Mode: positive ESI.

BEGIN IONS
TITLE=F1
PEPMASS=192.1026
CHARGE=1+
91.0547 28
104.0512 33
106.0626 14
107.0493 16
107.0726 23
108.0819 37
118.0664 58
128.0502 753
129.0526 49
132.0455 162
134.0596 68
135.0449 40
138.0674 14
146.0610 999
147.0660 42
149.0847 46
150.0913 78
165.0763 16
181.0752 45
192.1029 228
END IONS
Ion formula C11H14NO2+; adduct and structure open. Estimated probability 0.99. RT 3.0 min.
Fragment ions: 118.0664 C8H8N+ (C3H6O2 lost); 128.0502 C9H6N+ (C2H8O2 lost); 132.0455 C8H6NO+ (C3H8O lost); 134.0596 C8H8NO+ (C3H6O lost); 146.0610 C9H8NO+ (C2H6O lost); 150.0913 C9H12NO+ (C2H2O lost); 192.1029 C11H14NO2+ (precursor)

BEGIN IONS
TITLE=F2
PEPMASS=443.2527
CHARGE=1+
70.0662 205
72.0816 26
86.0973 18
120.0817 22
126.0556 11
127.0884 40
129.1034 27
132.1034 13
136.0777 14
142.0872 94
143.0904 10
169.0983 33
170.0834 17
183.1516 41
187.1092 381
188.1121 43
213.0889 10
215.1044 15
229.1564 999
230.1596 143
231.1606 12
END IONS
Likely formula C20H34N4O7 ([M+H]+, ion C20H35N4O7+). Estimated probability 0.98. RT 3.2 min.
Possible structures for C20H34N4O7 [M+H]+ (probability): CC(C)CC(NC(=O)C1CCCN1C(=O)C(NC(=O)C(N)CC(=O)O)C(C)C)C(=O)O (in silico) 0.07; CCC(C)C(NC(=O)C1CCCN1C(=O)C(NC(=O)C(N)CC(=O)O)C(C)C)C(=O)O (in silico) 0.04; something else 0.89
Fragment ions: 70.0662 C4H8N+; 142.0872 C7H12NO2+; 187.1092 C8H15N2O3+; 229.1564 C11H21N2O3+

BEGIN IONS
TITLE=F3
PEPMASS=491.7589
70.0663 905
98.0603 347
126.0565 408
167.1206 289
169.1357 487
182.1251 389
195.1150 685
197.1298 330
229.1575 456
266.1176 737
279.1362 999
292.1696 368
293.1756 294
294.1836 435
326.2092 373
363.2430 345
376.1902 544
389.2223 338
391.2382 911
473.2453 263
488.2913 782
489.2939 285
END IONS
Unassigned. RT 3.4 min.

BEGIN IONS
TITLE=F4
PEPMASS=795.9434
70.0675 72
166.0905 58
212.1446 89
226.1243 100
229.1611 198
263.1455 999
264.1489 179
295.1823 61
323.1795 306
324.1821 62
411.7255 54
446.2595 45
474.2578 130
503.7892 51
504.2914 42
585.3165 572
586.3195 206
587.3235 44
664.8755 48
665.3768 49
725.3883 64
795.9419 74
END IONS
Unknown. RT 3.9 min.

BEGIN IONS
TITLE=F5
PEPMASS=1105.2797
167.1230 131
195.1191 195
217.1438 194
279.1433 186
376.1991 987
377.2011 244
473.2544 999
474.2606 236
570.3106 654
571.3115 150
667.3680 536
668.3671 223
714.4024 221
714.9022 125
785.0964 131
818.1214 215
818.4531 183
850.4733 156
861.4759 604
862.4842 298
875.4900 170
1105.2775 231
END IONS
Unassigned. RT 4.4 min.

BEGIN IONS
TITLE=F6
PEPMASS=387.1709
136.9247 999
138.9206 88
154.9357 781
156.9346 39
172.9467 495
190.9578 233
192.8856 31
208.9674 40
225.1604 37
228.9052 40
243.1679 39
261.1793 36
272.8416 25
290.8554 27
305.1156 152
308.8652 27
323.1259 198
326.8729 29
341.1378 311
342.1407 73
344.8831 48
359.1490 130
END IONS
No annotation. RT 6.0 min.

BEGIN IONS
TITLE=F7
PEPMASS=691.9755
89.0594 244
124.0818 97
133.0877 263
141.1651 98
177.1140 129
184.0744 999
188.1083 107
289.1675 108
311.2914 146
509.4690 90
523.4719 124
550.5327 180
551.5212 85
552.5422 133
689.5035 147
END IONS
Not annotated. RT 8.3 min.

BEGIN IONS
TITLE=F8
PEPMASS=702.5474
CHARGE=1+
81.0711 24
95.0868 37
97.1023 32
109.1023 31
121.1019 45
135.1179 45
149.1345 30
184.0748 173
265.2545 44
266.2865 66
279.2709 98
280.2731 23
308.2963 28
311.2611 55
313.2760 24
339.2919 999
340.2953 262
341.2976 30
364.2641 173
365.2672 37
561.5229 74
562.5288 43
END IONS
Ion formula C39H77NO7P+; adduct and structure open. Class: Glycerophospholipids. Estimated probability 1.00. RT 8.4 min.
Fragment ions: 121.1019 C9H13+; 135.1179 C10H15+; 184.0748 C5H15NO4P+; 265.2545 C18H33O+; 266.2865 C18H36N+; 339.2919 C21H39O3+

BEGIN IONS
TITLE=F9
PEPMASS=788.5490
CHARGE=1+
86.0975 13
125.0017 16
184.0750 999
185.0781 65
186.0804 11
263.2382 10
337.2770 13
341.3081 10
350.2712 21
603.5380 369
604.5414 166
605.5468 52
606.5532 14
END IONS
Level 3: PS 36:2 | C42H78NO10P | [M+H]+. RT 8.5 min.
Fragment ions: 603.5380 C39H71O4+

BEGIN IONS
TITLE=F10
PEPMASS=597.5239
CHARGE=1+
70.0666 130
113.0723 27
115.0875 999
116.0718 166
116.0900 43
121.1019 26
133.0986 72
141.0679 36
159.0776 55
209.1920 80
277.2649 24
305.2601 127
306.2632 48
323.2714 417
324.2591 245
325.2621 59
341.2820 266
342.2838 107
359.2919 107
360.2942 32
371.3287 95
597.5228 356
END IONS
Likely formula C35H68N2O5 ([M+H]+, ion C35H69N2O5+). Class: Carboxylic acids and derivatives. Estimated probability 0.99. RT 8.8 min.
Possible structures for C35H68N2O5 [M+H]+ (probability): CCCCCCCCCCCCCCCC(=O)OC(CCCCCCCCCCC)CC(=O)NC(CCCN)C(=O)O (in silico) 0.19; CCCCCCCCCCCCCCCC(=O)OC(CCCCCC)CCCCCCC(=O)NC(CCCN)C(=O)O 0.04; CCCCCCCCCCCCCCCC(=O)NCCCC(NC(=O)CC(O)CCCCCCCCCCC)C(=O)O (in silico) 0.03; something else 0.74
Fragment ions: 115.0875 C5H11N2O+; 116.0718 C5H10NO2+; 133.0986 C5H13N2O2+; 159.0776 C6H11N2O3+; 305.2601 C19H33N2O+; 323.2714 C19H35N2O2+; 341.2820 C19H37N2O3+; 359.2919 C19H39N2O4+; 371.3287 C21H43N2O3+; 597.5228 C35H69N2O5+ (precursor)

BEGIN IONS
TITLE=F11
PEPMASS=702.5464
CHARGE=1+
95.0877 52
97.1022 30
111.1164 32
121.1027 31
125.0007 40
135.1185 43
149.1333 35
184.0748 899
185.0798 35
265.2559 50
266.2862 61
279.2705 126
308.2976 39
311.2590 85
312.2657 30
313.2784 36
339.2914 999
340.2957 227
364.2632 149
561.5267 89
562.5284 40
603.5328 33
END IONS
Ion formula C39H77NO7P+; adduct and structure open. Class: Glycerophospholipids. Estimated probability 1.00. RT 9.0 min.
Fragment ions: 184.0748 C5H15NO4P+; 266.2862 C18H36N+; 279.2705 C19H35O+; 311.2590 C19H35O3+; 339.2914 C21H39O3+; 561.5267 C37H69O3+

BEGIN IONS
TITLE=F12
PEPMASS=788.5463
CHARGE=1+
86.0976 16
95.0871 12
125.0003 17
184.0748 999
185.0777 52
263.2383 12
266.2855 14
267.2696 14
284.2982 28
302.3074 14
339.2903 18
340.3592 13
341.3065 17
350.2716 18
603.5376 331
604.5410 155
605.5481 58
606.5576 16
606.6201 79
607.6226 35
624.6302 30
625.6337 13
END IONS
PS 36:2, C42H78NO10P, [M+H]+; phosphatidylserine by its class-specific fragments. Sum composition; the individual chains are not resolved. RT 9.1 min.
Fragment ions: 603.5376 C39H71O4+

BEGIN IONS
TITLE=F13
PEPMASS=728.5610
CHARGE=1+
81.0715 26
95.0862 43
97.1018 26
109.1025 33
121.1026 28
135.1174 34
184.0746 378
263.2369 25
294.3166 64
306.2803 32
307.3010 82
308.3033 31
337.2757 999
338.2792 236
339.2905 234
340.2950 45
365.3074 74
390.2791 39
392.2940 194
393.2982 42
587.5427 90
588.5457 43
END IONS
Ion formula C41H79NO7P+; adduct and structure open. Class: Glycerophospholipids. Estimated probability 1.00. RT 9.2 min.
Fragment ions: 95.0862 C7H11+; 184.0746 C5H15NO4P+; 294.3166 C20H40N+; 307.3010 C21H39O+; 337.2757 C21H37O3+; 339.2905 C21H39O3+; 365.3074 C23H41O3+; 392.2940 C20H43NO4P+; 587.5427 C39H71O3+

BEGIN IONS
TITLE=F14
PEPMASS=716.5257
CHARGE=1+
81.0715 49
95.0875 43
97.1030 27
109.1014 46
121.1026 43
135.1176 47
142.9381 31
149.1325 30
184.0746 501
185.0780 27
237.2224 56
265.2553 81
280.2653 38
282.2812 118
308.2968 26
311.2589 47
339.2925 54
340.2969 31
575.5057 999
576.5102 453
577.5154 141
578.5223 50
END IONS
Ion formula C39H75NO8P+; adduct and structure open. Class: Glycerophospholipids. Estimated probability 1.00. RT 9.3 min.
Fragment ions: 109.1014 C8H13+; 121.1026 C9H13+; 135.1176 C10H15+; 184.0746 C5H15NO4P+; 237.2224 C16H29O+; 282.2812 C18H36NO+; 311.2589 C19H35O3+; 575.5057 C37H67O4+

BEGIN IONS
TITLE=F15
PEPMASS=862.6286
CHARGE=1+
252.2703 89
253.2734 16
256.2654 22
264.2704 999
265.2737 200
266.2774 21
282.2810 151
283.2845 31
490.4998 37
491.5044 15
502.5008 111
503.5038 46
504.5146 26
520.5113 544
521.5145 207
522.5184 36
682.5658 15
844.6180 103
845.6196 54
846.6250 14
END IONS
[M+H]+ of Hex2Cer 18:1;O2/16:0, C46H87NO13; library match, given at the level the spectrum supports. Belongs to dihexosylceramide. RT 9.5 min.
Fragment ions: 252.2703 C17H34N+; 256.2654 C16H34NO+; 264.2704 C18H34N+; 282.2810 C18H36NO+; 490.4998 C33H64NO+; 502.5008 C34H64NO+; 504.5146 C34H66NO+; 520.5113 C34H66NO2+; 682.5658 C40H76NO7+; 844.6180 C46H86NO12+ (H2O lost)

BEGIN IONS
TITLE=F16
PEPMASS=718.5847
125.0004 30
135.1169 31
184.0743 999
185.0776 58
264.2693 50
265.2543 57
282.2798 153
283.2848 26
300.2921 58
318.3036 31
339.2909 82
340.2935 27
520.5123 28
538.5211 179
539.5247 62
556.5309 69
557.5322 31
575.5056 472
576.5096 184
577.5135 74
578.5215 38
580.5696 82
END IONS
No annotation. RT 9.5 min.

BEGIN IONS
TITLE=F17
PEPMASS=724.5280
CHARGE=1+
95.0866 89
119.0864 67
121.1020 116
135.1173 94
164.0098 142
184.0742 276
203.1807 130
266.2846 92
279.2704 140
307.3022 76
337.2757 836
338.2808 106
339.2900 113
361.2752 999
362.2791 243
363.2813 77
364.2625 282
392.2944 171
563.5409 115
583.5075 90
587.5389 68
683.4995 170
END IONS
Ion formula C41H75NO7P+; adduct and structure open. Class: Glycerophospholipids. Estimated probability 1.00. RT 9.7 min.
Fragment ions: 95.0866 C7H11+; 119.0864 C9H11+; 121.1020 C9H13+; 135.1173 C10H15+; 184.0742 C5H15NO4P+; 203.1807 C15H23+; 266.2846 C18H36N+; 279.2704 C19H35O+; 307.3022 C21H39O+; 337.2757 C21H37O3+; 339.2900 C21H39O3+; 361.2752 C23H37O3+; 364.2625 C18H39NO4P+; 392.2944 C20H43NO4P+; 563.5409 C37H71O3+

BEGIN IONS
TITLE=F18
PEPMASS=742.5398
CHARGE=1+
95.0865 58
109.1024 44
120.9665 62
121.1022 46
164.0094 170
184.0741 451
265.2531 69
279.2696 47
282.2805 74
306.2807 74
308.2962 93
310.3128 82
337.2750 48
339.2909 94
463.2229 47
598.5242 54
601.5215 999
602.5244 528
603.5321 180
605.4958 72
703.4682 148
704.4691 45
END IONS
Ion formula C41H77NO8P+; adduct and structure open. Class: Glycerophospholipids. Estimated probability 0.99. RT 9.7 min.
Fragment ions: 95.0865 C7H11+; 109.1024 C8H13+; 121.1022 C9H13+; 184.0741 C5H15NO4P+; 265.2531 C18H33O+; 279.2696 C19H35O+; 282.2805 C18H36NO+; 306.2807 C20H36NO+; 308.2962 C20H38NO+; 310.3128 C20H40NO+; 337.2750 C21H37O3+; 339.2909 C21H39O3+; 598.5242 C39H68NO3+; 601.5215 C39H69O4+

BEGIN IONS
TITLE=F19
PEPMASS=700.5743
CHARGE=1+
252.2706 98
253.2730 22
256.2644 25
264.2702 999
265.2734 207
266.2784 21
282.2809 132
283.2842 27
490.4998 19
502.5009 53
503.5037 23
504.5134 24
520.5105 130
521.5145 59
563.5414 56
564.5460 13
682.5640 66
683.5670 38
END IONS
[M+H]+ of HexCer 18:1;O2/16:0, C40H77NO8 (rule-based lipid annotation). RT 9.8 min.
Fragment ions: 252.2706 C17H34N+; 264.2702 C18H34N+; 282.2809 C18H36NO+; 502.5009 C34H64NO+; 520.5105 C34H66NO2+; 563.5414 C37H71O3+; 682.5640 C40H76NO7+ (H2O lost)

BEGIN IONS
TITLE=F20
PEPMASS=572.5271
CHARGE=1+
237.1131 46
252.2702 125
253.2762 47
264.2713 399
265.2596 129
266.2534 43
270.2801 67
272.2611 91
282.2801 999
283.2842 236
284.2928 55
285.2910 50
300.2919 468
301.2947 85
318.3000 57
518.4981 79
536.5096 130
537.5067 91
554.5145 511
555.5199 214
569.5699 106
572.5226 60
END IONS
Likely formula C34H69NO5 ([M+H]+, ion C34H70NO5+). Estimated probability 0.99. RT 10.0 min.
Fragment ions: 252.2702 C17H34N+; 270.2801 C17H36NO+; 282.2801 C18H36NO+; 300.2919 C18H38NO2+; 318.3000 C18H40NO3+; 554.5145 C34H68NO4+ (H2O lost); 572.5226 C34H70NO5+ (precursor)

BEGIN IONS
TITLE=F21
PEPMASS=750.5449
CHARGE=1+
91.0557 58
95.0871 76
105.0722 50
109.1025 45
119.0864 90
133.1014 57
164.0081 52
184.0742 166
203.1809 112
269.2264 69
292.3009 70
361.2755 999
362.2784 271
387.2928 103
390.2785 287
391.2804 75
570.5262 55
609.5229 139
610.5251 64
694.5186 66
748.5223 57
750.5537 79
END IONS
Ion formula C43H77NO7P+; adduct and structure open. Class: Glycerophospholipids. Estimated probability 1.00. RT 10.1 min.
Fragment ions: 109.1025 C8H13+; 119.0864 C9H11+; 133.1014 C10H13+; 184.0742 C5H15NO4P+; 203.1809 C15H23+; 269.2264 C20H29+; 292.3009 C20H38N+; 361.2755 C23H37O3+; 390.2785 C20H41NO4P+; 570.5262 C38H68NO2+; 694.5186 C40H73NO6P+ (C3H4O lost); 750.5537 C43H77NO7P+ (precursor)

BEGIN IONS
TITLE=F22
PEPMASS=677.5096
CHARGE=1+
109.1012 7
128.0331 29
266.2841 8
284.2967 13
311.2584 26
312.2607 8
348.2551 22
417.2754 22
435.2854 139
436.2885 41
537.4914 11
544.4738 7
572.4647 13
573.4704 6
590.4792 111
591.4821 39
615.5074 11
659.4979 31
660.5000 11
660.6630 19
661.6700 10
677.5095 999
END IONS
Likely formula C37H70N2O7 ([M+Na]+, ion C37H70N2NaO7+). Class: Carboxylic acids and derivatives. Estimated probability 0.98. RT 10.1 min.
Possible structures for C37H70N2O7 [M+Na]+ (probability): CC(C)CCCCCCCCCCCC(=O)OC(CCCCCCCCCCCC(C)C)CC(=O)NCC(=O)NC(CO)C(=O)O 0.48; NAGlySer 15:0/17:0, CCCCCCCCCCCCCCC(=O)OC(CCCCCCCC)CCCCCCCC(=O)NCC(=O)NC(CO)C(=O)O 0.07; CCCC(C)CCCCCCCCCC(CC(=O)NCC(=O)NC(CO)C(=O)O)OC(=O)CCCCCCCCCCCC(C)C 0.05; something else 0.40
Fragment ions: 109.1012 C8H13+; 128.0331 C3H7NNaO3+; 266.2841 C18H36N+; 284.2967 C18H38NO+; 311.2584 C19H35O3+; 348.2551 C21H34NO3+; 417.2754 C22H38N2NaO4+; 435.2854 C22H40N2NaO5+; 537.4914 C34H65O4+; 572.4647 C34H63NNaO4+; 615.5074 C36H68N2NaO4+ (CH2O3 lost); 659.4979 C37H68N2NaO6+ (H2O lost); 677.5095 C37H70N2NaO7+ (precursor)

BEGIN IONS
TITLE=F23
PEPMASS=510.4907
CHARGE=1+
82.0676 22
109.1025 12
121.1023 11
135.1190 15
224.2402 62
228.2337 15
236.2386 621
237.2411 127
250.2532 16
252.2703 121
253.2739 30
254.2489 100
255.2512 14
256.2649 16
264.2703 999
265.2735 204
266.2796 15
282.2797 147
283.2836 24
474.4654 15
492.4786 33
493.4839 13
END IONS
[M+H]+ of Cer 32:1;O2, C32H63NO3 (rule-based lipid annotation). Sum composition; the individual chains are not resolved. RT 10.2 min.
Fragment ions: 236.2386 C16H30N+; 252.2703 C17H34N+; 254.2489 C16H32NO+; 264.2703 C18H34N+; 282.2797 C18H36NO+

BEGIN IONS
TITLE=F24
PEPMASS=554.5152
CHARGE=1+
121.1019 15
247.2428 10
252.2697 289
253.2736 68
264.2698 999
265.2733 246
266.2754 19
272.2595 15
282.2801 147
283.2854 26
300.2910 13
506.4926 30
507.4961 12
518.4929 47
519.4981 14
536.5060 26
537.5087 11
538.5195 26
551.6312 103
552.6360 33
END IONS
Likely formula C34H67NO4 ([M+H]+, ion C34H68NO4+). Class: Sphingolipids. Estimated probability 1.00. RT 10.3 min.
Fragment ions: 252.2697 C17H34N+; 264.2698 C18H34N+; 282.2801 C18H36NO+; 518.4929 C34H64NO2+ (2 H2O lost)

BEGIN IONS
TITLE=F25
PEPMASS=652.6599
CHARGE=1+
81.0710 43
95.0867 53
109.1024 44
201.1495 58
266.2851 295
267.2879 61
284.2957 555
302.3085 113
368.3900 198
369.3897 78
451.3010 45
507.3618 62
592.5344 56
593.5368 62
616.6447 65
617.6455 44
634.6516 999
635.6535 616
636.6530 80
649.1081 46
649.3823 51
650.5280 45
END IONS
Lipid Cer 42:0;O2 (C42H85NO3, [M+H]+), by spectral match. Belongs to ceramide. RT 10.4 min.
Fragment ions: 95.0867 C7H11+; 109.1024 C8H13+; 266.2851 C18H36N+; 284.2957 C18H38NO+; 368.3900 C24H50NO+; 634.6516 C42H84NO2+ (H2O lost)

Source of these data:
Organism or sample type: Homo sapiens
Acquired on: maXis
Extract: methanol
Material: saliva
Treatment: before tooth brushing
Time: time point 1
Data set: SEED - Saliva Metabolomics
